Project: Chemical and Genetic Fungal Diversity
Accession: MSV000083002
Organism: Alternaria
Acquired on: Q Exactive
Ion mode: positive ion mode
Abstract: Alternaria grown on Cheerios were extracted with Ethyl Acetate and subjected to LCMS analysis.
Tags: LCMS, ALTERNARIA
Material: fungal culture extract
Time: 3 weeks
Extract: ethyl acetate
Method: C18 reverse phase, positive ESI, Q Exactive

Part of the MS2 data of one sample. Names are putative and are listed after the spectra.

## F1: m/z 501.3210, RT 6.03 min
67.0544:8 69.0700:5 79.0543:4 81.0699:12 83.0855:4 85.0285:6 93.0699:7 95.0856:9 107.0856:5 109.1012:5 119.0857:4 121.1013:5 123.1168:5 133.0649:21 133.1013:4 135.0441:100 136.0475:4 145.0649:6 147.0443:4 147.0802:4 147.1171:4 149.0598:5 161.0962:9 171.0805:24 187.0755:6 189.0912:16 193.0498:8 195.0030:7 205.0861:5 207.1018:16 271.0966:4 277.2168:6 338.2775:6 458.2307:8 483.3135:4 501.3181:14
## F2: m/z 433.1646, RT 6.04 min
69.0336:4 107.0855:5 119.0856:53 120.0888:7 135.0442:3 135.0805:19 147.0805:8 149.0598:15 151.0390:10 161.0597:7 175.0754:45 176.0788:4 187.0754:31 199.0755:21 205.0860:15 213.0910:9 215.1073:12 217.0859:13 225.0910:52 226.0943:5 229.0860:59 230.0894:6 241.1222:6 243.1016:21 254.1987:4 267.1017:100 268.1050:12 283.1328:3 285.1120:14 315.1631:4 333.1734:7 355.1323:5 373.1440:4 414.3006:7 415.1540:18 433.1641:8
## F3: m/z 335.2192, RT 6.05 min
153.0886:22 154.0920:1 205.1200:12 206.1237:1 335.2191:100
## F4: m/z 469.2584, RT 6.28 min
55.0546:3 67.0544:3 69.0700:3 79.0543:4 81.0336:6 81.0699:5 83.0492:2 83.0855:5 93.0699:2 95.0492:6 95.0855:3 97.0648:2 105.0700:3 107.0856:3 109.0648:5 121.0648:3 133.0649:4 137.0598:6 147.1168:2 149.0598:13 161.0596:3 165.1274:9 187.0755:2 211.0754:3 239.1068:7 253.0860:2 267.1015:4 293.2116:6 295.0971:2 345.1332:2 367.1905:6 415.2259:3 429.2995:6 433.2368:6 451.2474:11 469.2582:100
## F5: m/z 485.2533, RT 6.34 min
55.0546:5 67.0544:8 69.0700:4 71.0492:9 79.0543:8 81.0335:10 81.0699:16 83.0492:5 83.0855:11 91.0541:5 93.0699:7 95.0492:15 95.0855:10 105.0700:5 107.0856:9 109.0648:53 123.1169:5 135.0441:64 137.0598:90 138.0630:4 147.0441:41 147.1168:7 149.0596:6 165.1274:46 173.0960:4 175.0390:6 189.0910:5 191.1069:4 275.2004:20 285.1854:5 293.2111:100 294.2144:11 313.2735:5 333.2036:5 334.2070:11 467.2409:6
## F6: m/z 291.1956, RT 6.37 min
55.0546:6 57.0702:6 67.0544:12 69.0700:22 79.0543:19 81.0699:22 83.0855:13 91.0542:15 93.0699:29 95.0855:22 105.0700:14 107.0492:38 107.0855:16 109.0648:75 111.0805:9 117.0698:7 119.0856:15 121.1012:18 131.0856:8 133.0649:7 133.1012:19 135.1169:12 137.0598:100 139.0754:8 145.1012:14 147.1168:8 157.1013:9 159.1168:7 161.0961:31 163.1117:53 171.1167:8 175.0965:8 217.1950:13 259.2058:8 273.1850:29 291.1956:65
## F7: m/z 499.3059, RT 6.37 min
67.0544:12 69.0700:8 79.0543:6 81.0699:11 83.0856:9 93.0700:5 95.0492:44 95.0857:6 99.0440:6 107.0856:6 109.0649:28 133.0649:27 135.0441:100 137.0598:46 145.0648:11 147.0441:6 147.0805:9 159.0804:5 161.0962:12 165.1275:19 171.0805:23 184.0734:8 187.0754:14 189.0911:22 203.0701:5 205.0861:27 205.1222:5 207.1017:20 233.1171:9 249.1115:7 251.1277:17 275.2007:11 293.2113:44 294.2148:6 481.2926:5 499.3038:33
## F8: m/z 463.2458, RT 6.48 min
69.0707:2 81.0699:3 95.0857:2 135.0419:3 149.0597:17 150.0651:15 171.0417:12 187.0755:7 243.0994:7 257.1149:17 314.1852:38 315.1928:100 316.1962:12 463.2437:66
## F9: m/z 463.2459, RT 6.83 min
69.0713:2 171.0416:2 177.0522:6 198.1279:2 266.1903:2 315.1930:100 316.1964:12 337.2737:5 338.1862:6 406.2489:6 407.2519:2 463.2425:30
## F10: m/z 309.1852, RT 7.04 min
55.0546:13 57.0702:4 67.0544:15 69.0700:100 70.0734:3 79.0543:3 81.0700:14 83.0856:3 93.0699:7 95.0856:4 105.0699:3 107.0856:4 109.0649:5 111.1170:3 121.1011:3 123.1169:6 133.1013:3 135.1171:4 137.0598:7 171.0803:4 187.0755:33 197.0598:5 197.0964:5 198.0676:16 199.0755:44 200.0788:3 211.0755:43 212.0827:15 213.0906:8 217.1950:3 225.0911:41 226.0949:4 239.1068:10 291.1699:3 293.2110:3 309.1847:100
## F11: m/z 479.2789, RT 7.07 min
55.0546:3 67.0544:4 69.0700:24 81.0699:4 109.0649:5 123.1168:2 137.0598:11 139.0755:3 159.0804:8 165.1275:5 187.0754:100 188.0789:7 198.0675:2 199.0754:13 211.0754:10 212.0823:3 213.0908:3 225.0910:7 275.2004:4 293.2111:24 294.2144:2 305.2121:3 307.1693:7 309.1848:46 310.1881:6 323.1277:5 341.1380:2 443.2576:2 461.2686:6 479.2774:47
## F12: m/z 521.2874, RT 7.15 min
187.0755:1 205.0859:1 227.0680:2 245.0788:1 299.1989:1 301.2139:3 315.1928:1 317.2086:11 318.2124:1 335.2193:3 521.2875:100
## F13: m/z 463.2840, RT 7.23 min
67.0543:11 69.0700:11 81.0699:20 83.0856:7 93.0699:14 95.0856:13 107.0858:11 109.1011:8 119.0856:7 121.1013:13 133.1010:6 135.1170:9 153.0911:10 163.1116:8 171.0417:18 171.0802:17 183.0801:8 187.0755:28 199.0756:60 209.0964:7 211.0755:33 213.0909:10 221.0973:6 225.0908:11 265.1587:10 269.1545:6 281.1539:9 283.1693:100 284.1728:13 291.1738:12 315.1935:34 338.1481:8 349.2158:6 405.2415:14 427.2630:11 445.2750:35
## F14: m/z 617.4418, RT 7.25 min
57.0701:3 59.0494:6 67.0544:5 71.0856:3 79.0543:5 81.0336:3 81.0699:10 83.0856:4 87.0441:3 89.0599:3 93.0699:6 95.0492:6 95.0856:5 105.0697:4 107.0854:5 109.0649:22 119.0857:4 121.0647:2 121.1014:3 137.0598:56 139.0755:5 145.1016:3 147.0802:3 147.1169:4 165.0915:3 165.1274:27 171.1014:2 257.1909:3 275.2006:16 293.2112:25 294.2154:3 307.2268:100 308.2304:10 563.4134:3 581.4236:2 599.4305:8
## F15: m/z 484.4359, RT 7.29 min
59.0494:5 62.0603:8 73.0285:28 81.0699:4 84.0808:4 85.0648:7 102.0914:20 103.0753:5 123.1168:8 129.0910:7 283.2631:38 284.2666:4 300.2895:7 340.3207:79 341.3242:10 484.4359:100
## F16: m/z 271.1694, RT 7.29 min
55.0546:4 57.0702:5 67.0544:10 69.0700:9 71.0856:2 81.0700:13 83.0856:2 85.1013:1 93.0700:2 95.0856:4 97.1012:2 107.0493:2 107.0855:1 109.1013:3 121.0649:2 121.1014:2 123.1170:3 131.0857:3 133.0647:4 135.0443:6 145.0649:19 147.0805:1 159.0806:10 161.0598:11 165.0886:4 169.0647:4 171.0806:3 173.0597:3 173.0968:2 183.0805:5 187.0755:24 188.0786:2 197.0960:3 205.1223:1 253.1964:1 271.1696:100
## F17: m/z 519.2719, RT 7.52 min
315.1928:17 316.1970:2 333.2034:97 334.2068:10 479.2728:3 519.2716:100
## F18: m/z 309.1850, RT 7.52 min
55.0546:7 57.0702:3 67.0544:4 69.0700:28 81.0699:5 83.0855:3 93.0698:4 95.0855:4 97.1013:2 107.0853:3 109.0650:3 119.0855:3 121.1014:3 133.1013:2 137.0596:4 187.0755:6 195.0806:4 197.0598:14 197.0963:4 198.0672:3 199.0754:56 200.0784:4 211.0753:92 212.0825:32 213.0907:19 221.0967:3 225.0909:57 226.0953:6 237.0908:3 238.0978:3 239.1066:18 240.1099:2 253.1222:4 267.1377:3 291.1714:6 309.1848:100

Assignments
F1 (501.3210): The ion is C30H45O6+.
Assigned peaks: 501.3181 C30H45O6+ precursor; 277.2168 C18H29O2+; 271.0966 C16H15O4+; 207.1018 C12H15O3+; 205.0861 C12H13O3+; 193.0498 C10H9O4+; 189.0912 C12H13O2+; 187.0755 C12H11O2+; 171.0805 C12H11O+; 161.0962 C11H13O+; 149.0598 C9H9O2+; 147.1171 C11H15+; 147.0443 C9H7O2+; 145.0649 C10H9O+; 135.0441 C8H7O2+; 133.0649 C9H9O+; 123.1168 C9H15+; 121.1013 C9H13+; 119.0857 C9H11+; 109.1012 C8H13+; 107.0856 C8H11+; 95.0856 C7H11+; 93.0699 C7H9+; 85.0285 C4H5O2+; 81.0699 C6H9+; 69.0700 C5H9+; 67.0544 C5H7+
F2 (433.1646): The ion is C26H25O6+. Estimated probability 0.96.
Assigned peaks: 433.1641 C26H25O6+ precursor; 415.1540 C26H23O5+ (loss of H2O); 355.1323 C24H19O3+ (loss of C2H6O3); 285.1120 C17H17O4+ (loss of C9H8O2); 267.1017 C17H15O3+ (loss of C9H10O3); 243.1016 C15H15O3+ (loss of C11H10O3); 241.1222 C16H17O2+ (loss of C10H8O4); 229.0860 C14H13O3+; 225.0910 C15H13O2+; 217.0859 C13H13O3+; 215.1073 C14H15O2+; 213.0910 C14H13O2+; 205.0860 C12H13O3+; 199.0755 C13H11O2+; 187.0754 C12H11O2+; 175.0754 C11H11O2+; 161.0597 C10H9O2+; 151.0390 C8H7O3+; 149.0598 C9H9O2+; 147.0805 C10H11O+; 135.0805 C9H11O+; 119.0856 C9H11+; 107.0855 C8H11+
F3 (335.2192): C18H32NaO4+; most likely C18H32O4 as [M+Na]+. No structure assigned. Estimated probability 0.96.
Ranked candidates for C18H32O4 [M+Na]+: 11-heptanoyloxyundec-9-enoic acid, CCCCCCC(=O)OCC=CCCCCCCCC(=O)O 0.13; CCCCCCC(=O)OOC(=O)C1CC(C)CCC1C(C)C 0.04; Peniciginseng B, CCCCCC(O)C1CC=CC(CCCCCCC(=O)O)O1 0.03; other 0.80
Assigned peaks: 335.2191 C18H32NaO4+ precursor; 205.1200 C11H18NaO2+ (loss of C7H14O2); 153.0886 C7H14NaO2+ (loss of C11H18O2)
F4 (469.2584): Tentative composition C28H37O6+.
Assigned peaks: 469.2582 C28H37O6+ precursor; 451.2474 C28H35O5+ (loss of H2O); 433.2368 C28H33O4+ (loss of 2 H2O); 415.2259 C28H31O3+ (loss of 3 H2O); 367.1905 C23H27O4+ (loss of C5H10O2); 345.1332 C19H21O6+ (loss of C9H16); 295.0971 C18H15O4+ (loss of C10H22O2); 293.2116 C18H29O3+ (loss of C10H8O3); 267.1015 C17H15O3+; 253.0860 C16H13O3+; 239.1068 C16H15O2+; 211.0754 C14H11O2+; 187.0755 C12H11O2+; 165.1274 C11H17O+; 161.0596 C10H9O2+; 149.0598 C9H9O2+; 147.1168 C11H15+; 137.0598 C8H9O2+; 133.0649 C9H9O+; 121.0648 C8H9O+; 109.0648 C7H9O+; 107.0856 C8H11+; 105.0700 C8H9+; 97.0648 C6H9O+; 95.0855 C7H11+; 95.0492 C6H7O+; 93.0699 C7H9+; 83.0855 C6H11+; 83.0492 C5H7O+; 81.0699 C6H9+; 81.0336 C5H5O+; 79.0543 C6H7+; 69.0700 C5H9+; 67.0544 C5H7+; 55.0546 C4H7+
F5 (485.2533): Tentative composition C28H37O7+.
Assigned peaks: 293.2111 C18H29O3+ (loss of C10H8O4); 285.1854 C19H25O2+; 275.2004 C18H27O2+; 191.1069 C12H15O2+; 189.0910 C12H13O2+; 175.0390 C10H7O3+; 173.0960 C12H13O+; 165.1274 C11H17O+; 149.0596 C9H9O2+; 147.1168 C11H15+; 147.0441 C9H7O2+; 137.0598 C8H9O2+; 135.0441 C8H7O2+; 123.1169 C9H15+; 109.0648 C7H9O+; 107.0856 C8H11+; 105.0700 C8H9+; 95.0855 C7H11+; 95.0492 C6H7O+; 93.0699 C7H9+; 91.0541 C7H7+; 83.0855 C6H11+; 83.0492 C5H7O+; 81.0699 C6H9+; 81.0335 C5H5O+; 79.0543 C6H7+; 71.0492 C4H7O+; 69.0700 C5H9+; 67.0544 C5H7+; 55.0546 C4H7+
F6 (291.1956): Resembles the [M+H]+ spectrum of Normethandrone (CC1(O)CCC2C3CCC4=CC(=O)CCC4C3CCC21C, m/z 289.2162); the precursor differs by +O -CH2. (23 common, 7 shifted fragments) Likely C18H26O3, observed as [M+H]+. The formula is firmer than the structure.
Assigned peaks: 291.1956 C18H27O3+ precursor; 273.1850 C18H25O2+ (loss of H2O); 171.1167 C13H15+ (loss of C5H12O3); 163.1117 C11H15O+ (loss of C7H12O2); 161.0961 C11H13O+ (loss of C7H14O2); 159.1168 C12H15+ (loss of C6H12O3); 157.1013 C12H13+ (loss of C6H14O3); 147.1168 C11H15+ (loss of C7H12O3); 145.1012 C11H13+ (loss of C7H14O3); 137.0598 C8H9O2+ (loss of C10H18O); 135.1169 C10H15+ (loss of C8H12O3); 133.1012 C10H13+ (loss of C8H14O3); 133.0649 C9H9O+ (loss of C9H18O2); 131.0856 C10H11+ (loss of C8H16O3); 121.1012 C9H13+ (loss of C9H14O3); 119.0856 C9H11+ (loss of C9H16O3); 117.0698 C9H9+ (loss of C9H18O3); 111.0805 C7H11O+ (loss of C11H16O2); 109.0648 C7H9O+ (loss of C11H18O2); 107.0855 C8H11+ (loss of C10H16O3); 107.0492 C7H7O+ (loss of C11H20O2); 105.0700 C8H9+ (loss of C10H18O3); 95.0855 C7H11+ (loss of C11H16O3); 93.0699 C7H9+ (loss of C11H18O3); 91.0542 C7H7+; 81.0699 C6H9+; 79.0543 C6H7+; 69.0700 C5H9+; 67.0544 C5H7+; 57.0702 C4H9+
F7 (499.3059): Tentative composition C30H43O6+. Estimated probability 0.78.
Assigned peaks: 499.3038 C30H43O6+ precursor; 293.2113 C18H29O3+; 275.2007 C18H27O2+; 251.1277 C14H19O4+; 249.1115 C14H17O4+; 233.1171 C14H17O3+; 207.1017 C12H15O3+; 205.1222 C13H17O2+; 205.0861 C12H13O3+; 203.0701 C12H11O3+; 189.0911 C12H13O2+; 187.0754 C12H11O2+; 171.0805 C12H11O+; 165.1275 C11H17O+; 161.0962 C11H13O+; 159.0804 C11H11O+; 147.0805 C10H11O+; 147.0441 C9H7O2+; 145.0648 C10H9O+; 137.0598 C8H9O2+; 135.0441 C8H7O2+; 133.0649 C9H9O+; 109.0649 C7H9O+; 107.0856 C8H11+; 99.0440 C5H7O2+; 95.0857 C7H11+; 95.0492 C6H7O+; 93.0700 C7H9+; 83.0856 C6H11+; 81.0699 C6H9+; 79.0543 C6H7+; 69.0700 C5H9+; 67.0544 C5H7+
F8 (463.2458): The ion is C27H36NaO5+.
Assigned peaks: 463.2437 C27H36NaO5+ precursor; 315.1928 C18H28NaO3+ (loss of C9H8O2); 314.1852 C18H27NaO3+•; 257.1149 C14H18NaO3+; 243.0994 C13H16NaO3+; 187.0755 C12H11O2+; 171.0417 C9H8NaO2+; 149.0597 C9H9O2+
F9 (463.2459): The ion is C27H36NaO5+.
Assigned peaks: 463.2425 C27H36NaO5+ precursor; 315.1930 C18H28NaO3+ (loss of C9H8O2); 177.0522 C8H10NaO3+
F10 (309.1852): The ion is C21H25O2+.
Assigned peaks: 309.1847 C21H25O2+ precursor; 239.1068 C16H15O2+ (loss of C5H10); 225.0911 C15H13O2+ (loss of C6H12); 213.0906 C14H13O2+ (loss of C7H12); 212.0827 C14H12O2+•; 211.0755 C14H11O2+ (loss of C7H14); 199.0755 C13H11O2+ (loss of C8H14); 198.0676 C13H10O2+•; 197.0964 C14H13O+ (loss of C7H12O); 197.0598 C13H9O2+ (loss of C8H16); 187.0755 C12H11O2+ (loss of C9H14); 171.0803 C12H11O+ (loss of C9H14O); 137.0598 C8H9O2+ (loss of C13H16); 123.1169 C9H15+ (loss of C12H10O2); 109.0649 C7H9O+; 107.0856 C8H11+; 95.0856 C7H11+; 93.0699 C7H9+; 81.0700 C6H9+; 69.0700 C5H9+; 67.0544 C5H7+; 55.0546 C4H7+
F11 (479.2789): Tentative composition C30H39O5+. Estimated probability 0.63.
Assigned peaks: 479.2774 C30H39O5+ precursor; 461.2686 C30H37O4+ (loss of H2O); 323.1277 C20H19O4+ (loss of C10H20O); 309.1848 C21H25O2+ (loss of C9H14O3); 307.1693 C21H23O2+ (loss of C9H16O3); 293.2111 C18H29O3+ (loss of C12H10O2); 225.0910 C15H13O2+; 211.0754 C14H11O2+; 199.0754 C13H11O2+; 187.0754 C12H11O2+; 165.1275 C11H17O+; 159.0804 C11H11O+; 137.0598 C8H9O2+; 109.0649 C7H9O+; 69.0700 C5H9+
F12 (521.2874): C30H42NaO6+; most likely C30H42O6 as [M+Na]+. No structure assigned.
Assigned peaks: 521.2875 C30H42NaO6+ precursor; 335.2193 C18H32NaO4+ (loss of C12H10O2); 317.2086 C18H30NaO3+; 315.1928 C18H28NaO3+; 301.2139 C18H30NaO2+; 299.1989 C18H28NaO2+; 245.0788 C12H14NaO4+; 227.0680 C12H12NaO3+; 205.0859 C12H13O3+; 187.0755 C12H11O2+
F13 (463.2840): Tentative composition C30H39O4+.
Assigned peaks: 445.2750 C30H37O3+ (loss of H2O); 427.2630 C30H35O2+ (loss of 2 H2O); 405.2415 C27H33O3+ (loss of C3H6O); 349.2158 C24H29O2+ (loss of C6H10O2); 291.1738 C21H23O+ (loss of C9H16O3); 283.1693 C19H23O2+ (loss of C11H16O2); 281.1539 C19H21O2+ (loss of C11H18O2); 269.1545 C18H21O2+ (loss of C12H18O2); 265.1587 C19H21O+ (loss of C11H18O3); 225.0908 C15H13O2+; 213.0909 C14H13O2+; 211.0755 C14H11O2+; 209.0964 C15H13O+; 199.0756 C13H11O2+; 187.0755 C12H11O2+; 183.0801 C13H11O+; 171.0802 C12H11O+; 163.1116 C11H15O+; 153.0911 C9H13O2+; 135.1170 C10H15+; 133.1010 C10H13+; 121.1013 C9H13+; 119.0856 C9H11+; 109.1011 C8H13+; 107.0858 C8H11+; 95.0856 C7H11+; 93.0699 C7H9+; 83.0856 C6H11+; 81.0699 C6H9+; 69.0700 C5H9+; 67.0543 C5H7+
F14 (617.4418): C37H61O7+; most likely C37H60O7 as [M+H]+. No structure assigned.
Assigned peaks: 599.4305 C37H59O6+ (loss of H2O); 307.2268 C19H31O3+; 293.2112 C18H29O3+; 275.2006 C18H27O2+; 165.1274 C11H17O+; 147.1169 C11H15+; 139.0755 C8H11O2+; 137.0598 C8H9O2+; 109.0649 C7H9O+; 107.0854 C8H11+; 95.0856 C7H11+; 95.0492 C6H7O+; 93.0699 C7H9+; 83.0856 C6H11+; 81.0699 C6H9+; 79.0543 C6H7+; 67.0544 C5H7+; 59.0494 C3H7O+
F15 (484.4359): Tentative composition C29H58NO4+.
Assigned peaks: 484.4359 C29H58NO4+ precursor; 340.3207 C21H42NO2+ (loss of C8H16O2); 300.2895 C18H38NO2+ (loss of C11H20O2); 283.2631 C18H35O2+; 129.0910 C7H13O2+; 123.1168 C9H15+; 103.0753 C5H11O2+; 102.0914 C5H12NO+; 85.0648 C5H9O+; 84.0808 C5H10N+; 81.0699 C6H9+; 73.0285 C3H5O2+; 62.0603 C2H8NO+; 59.0494 C3H7O+
F16 (271.1694): The ion is C18H23O2+.
Assigned peaks: 271.1696 C18H23O2+ precursor; 205.1223 C13H17O2+ (loss of C5H6); 197.0960 C14H13O+ (loss of C4H10O); 187.0755 C12H11O2+ (loss of C6H12); 183.0805 C13H11O+ (loss of C5H12O); 173.0968 C12H13O+ (loss of C6H10O); 173.0597 C11H9O2+ (loss of C7H14); 171.0806 C12H11O+ (loss of C6H12O); 169.0647 C12H9O+ (loss of C6H14O); 161.0598 C10H9O2+ (loss of C8H14); 159.0806 C11H11O+ (loss of C7H12O); 147.0805 C10H11O+ (loss of C8H12O); 145.0649 C10H9O+ (loss of C8H14O); 135.0443 C8H7O2+ (loss of C10H16); 133.0647 C9H9O+ (loss of C9H14O); 131.0857 C10H11+ (loss of C8H12O2); 123.1170 C9H15+ (loss of C9H8O2); 121.1014 C9H13+ (loss of C9H10O2); 121.0649 C8H9O+ (loss of C10H14O); 109.1013 C8H13+ (loss of C10H10O2); 107.0855 C8H11+ (loss of C10H12O2); 107.0493 C7H7O+ (loss of C11H16O); 97.1012 C7H13+ (loss of C11H10O2); 95.0856 C7H11+ (loss of C11H12O2); 93.0700 C7H9+ (loss of C11H14O2); 85.1013 C6H13+ (loss of C12H10O2); 83.0856 C6H11+ (loss of C12H12O2); 81.0700 C6H9+ (loss of C12H14O2); 71.0856 C5H11+; 69.0700 C5H9+; 67.0544 C5H7+; 57.0702 C4H9+; 55.0546 C4H7+
F17 (519.2719): The ion is C30H40NaO6+. Estimated probability 0.98.
Assigned peaks: 519.2716 C30H40NaO6+ precursor; 333.2034 C18H30NaO4+ (loss of C12H10O2); 315.1928 C18H28NaO3+
F18 (309.1850): The ion is C21H25O2+.
Assigned peaks: 309.1848 C21H25O2+ precursor; 239.1066 C16H15O2+ (loss of C5H10); 225.0909 C15H13O2+ (loss of C6H12); 213.0907 C14H13O2+ (loss of C7H12); 212.0825 C14H12O2+•; 211.0753 C14H11O2+ (loss of C7H14); 199.0754 C13H11O2+ (loss of C8H14); 197.0963 C14H13O+ (loss of C7H12O); 197.0598 C13H9O2+ (loss of C8H16); 195.0806 C14H11O+ (loss of C7H14O); 187.0755 C12H11O2+ (loss of C9H14); 137.0596 C8H9O2+ (loss of C13H16); 95.0855 C7H11+; 93.0698 C7H9+; 81.0699 C6H9+; 69.0700 C5H9+; 55.0546 C4H7+
